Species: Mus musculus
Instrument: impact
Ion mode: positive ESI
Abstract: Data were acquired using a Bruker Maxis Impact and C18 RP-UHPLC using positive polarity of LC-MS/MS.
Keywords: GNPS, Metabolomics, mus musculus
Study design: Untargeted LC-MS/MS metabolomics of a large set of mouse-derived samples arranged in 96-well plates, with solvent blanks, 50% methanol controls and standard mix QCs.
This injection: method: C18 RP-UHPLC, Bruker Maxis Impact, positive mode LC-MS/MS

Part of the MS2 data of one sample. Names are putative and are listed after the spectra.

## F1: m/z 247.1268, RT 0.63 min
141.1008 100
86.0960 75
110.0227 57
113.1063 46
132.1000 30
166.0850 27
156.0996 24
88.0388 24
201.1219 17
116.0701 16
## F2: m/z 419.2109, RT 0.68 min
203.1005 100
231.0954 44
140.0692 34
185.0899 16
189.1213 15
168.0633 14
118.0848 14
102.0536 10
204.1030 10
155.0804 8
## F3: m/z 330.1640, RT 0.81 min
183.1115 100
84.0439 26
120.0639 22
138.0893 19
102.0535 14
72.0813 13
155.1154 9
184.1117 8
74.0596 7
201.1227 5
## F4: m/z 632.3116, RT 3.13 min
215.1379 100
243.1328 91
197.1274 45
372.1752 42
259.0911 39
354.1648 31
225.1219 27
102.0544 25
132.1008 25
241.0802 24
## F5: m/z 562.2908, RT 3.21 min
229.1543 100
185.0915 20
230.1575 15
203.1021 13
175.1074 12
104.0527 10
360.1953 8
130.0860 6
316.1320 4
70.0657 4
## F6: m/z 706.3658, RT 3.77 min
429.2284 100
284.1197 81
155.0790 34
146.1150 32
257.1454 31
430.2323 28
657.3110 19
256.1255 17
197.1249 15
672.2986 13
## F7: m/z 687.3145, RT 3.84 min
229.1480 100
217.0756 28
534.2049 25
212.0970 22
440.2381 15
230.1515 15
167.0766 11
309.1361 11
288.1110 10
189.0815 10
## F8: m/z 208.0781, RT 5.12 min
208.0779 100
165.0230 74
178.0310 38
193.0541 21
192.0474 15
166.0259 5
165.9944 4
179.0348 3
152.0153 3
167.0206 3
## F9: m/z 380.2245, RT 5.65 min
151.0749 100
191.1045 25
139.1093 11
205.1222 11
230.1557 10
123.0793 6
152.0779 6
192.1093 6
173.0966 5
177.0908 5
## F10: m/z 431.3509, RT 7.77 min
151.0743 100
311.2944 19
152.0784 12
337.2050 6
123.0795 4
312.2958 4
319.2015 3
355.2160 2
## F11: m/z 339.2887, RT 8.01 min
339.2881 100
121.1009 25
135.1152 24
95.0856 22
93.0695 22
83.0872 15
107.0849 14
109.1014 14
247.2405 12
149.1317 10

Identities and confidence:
F1 (247.1268): Level 3: C10H18N2O5 | [M+H]+ | aspartylleucine or isomer | CC(C)CC(NC(=O)C(N)CC(=O)O)C(=O)O.
Annotated peaks: 201.1219 = C9H17N2O3+ | 166.0850 = C9H12NO2+ | 141.1008 = C7H13N2O+ | 116.0701 = C5H10NO2+ | 113.1063 = C6H13N2+ | 110.0227 = C5H4NO2+ | 88.0388 = C3H6NO2+ | 86.0960 = C5H12N+
F2 (419.2109): Likely formula C17H30N4O8 ([M+H]+, ion C17H31N4O8+).
Chance of each structure for C17H30N4O8 [M+H]+: CC(NC(=O)C(CCC(=O)O)NC(=O)C(N)C(C)O)C(=O)NC(C(=O)O)C(C)C (in silico) 17% | not listed 83%
Annotated peaks: 231.0954 = C9H15N2O5+ | 203.1005 = C8H15N2O4+ | 189.1213 = C8H17N2O3+ | 168.0633 = C6H8N4O2+• | 155.0804 = C7H11N2O2+ | 140.0692 = C7H10NO2+ | 118.0848 = C5H12NO2+ | 102.0536 = C4H8NO2+
F3 (330.1640): Ion formula C14H24N3O6+; adduct and structure open.
Annotated peaks: 201.1227 = C9H17N2O3+ | 184.1117 = C13H14N+ | 183.1115 = C9H15N2O2+ | 120.0639 = C4H10NO3+ | 102.0535 = C4H8NO2+ | 84.0439 = C4H6NO+ | 74.0596 = C3H8NO+ | 72.0813 = C4H10N+
F4 (632.3116): Likely formula C27H45N5O12 ([M+H]+, ion C27H46N5O12+). Likely class: Carboxylic acids and derivatives.
Annotated peaks: 372.1752 = C16H26N3O7+ | 354.1648 = C16H24N3O6+ | 259.0911 = C10H15N2O6+ | 243.1328 = C11H19N2O4+ | 241.0802 = C10H13N2O5+ | 225.1219 = C11H17N2O3+ | 215.1379 = C10H19N2O3+ | 197.1274 = C10H17N2O2+ | 132.1008 = C6H14NO2+ | 102.0544 = C4H8NO2+
F5 (562.2908): Likely formula C24H43N5O8S ([M+H]+, ion C24H44N5O8S+).
Annotated peaks: 316.1320 = C13H22N3O4S+ | 229.1543 = C11H21N2O3+ | 203.1021 = C8H15N2O4+ | 185.0915 = C8H13N2O3+ | 175.1074 = C7H15N2O3+ | 130.0860 = C6H12NO2+ | 104.0527 = C4H10NS+ | 70.0657 = C4H8N+
F6 (706.3658): C41H46F2N7O2+ fits the precursor and fragments; [M+H]+ of C41H45F2N7O2. Structure not assigned.
Annotated peaks: 657.3110 = C40H39F2N6O+ | 257.1454 = C13H19F2N2O+ | 197.1249 = C8H15N5O+• | 155.0790 = C5H9N5O+•
F7 (687.3145): Best formula C34H39FN10O5 as [M+H]+; not identified further.
Annotated peaks: 189.0815 = C11H10FN2+
F8 (208.0781): Likely formula C11H13NOS ([M+H]+, ion C11H14NOS+).
Annotated peaks: 208.0779 = precursor | 193.0541 = C10H11NOS+• | 192.0474 = C10H10NOS+ | 178.0310 = C9H8NOS+ | 165.0230 = C8H7NOS+• | 152.0153 = C7H6NOS+
F9 (380.2245): Ion formula C21H34NO3S+; adduct and structure open.
Annotated peaks: 230.1557 = C12H24NOS+ | 205.1222 = C13H17O2+ | 191.1045 = C12H15O2+ | 177.0908 = C11H13O2+ | 151.0749 = C9H11O2+ | 123.0793 = C8H11O+
F10 (431.3509): Ion formula C28H47O3+; adduct and structure open.
Chance of each structure for C28H46O3 [M+H]+: Cc1c(O)cc2c(c1C)OC(C)(CCCC(C)CCCC(C)CCCC(C)C)CC2=O 7% | CC(=CCC1=C(O)C(C)=C(C)C(=O)C1=O)CCCC(C)CCCC(C)CCCC(C)C 5% | Cc1c(O)cc2c(c1C)OC(C)(CCCC(C)CCCC(C)CCC1OC1(C)C)CC2 (in silico) 3% | Cc1c(O)cc2c(c1C)OC(C)(CCCC(C)CCCC(C)CCCC(C)C=O)CC2 (in silico) 3% | not listed 82%
Annotated peaks: 311.2944 = C20H39O2+ | 151.0743 = C9H11O2+
F11 (339.2887): Ion formula C21H39O3+; adduct and structure open. Likely class: Glycerolipids.
Annotated peaks: 339.2881 = precursor | 247.2405 = C18H31+ | 149.1317 = C11H17+ | 135.1152 = C10H15+ | 121.1009 = C9H13+ | 109.1014 = C8H13+ | 107.0849 = C8H11+ | 95.0856 = C7H11+ | 93.0695 = C7H9+
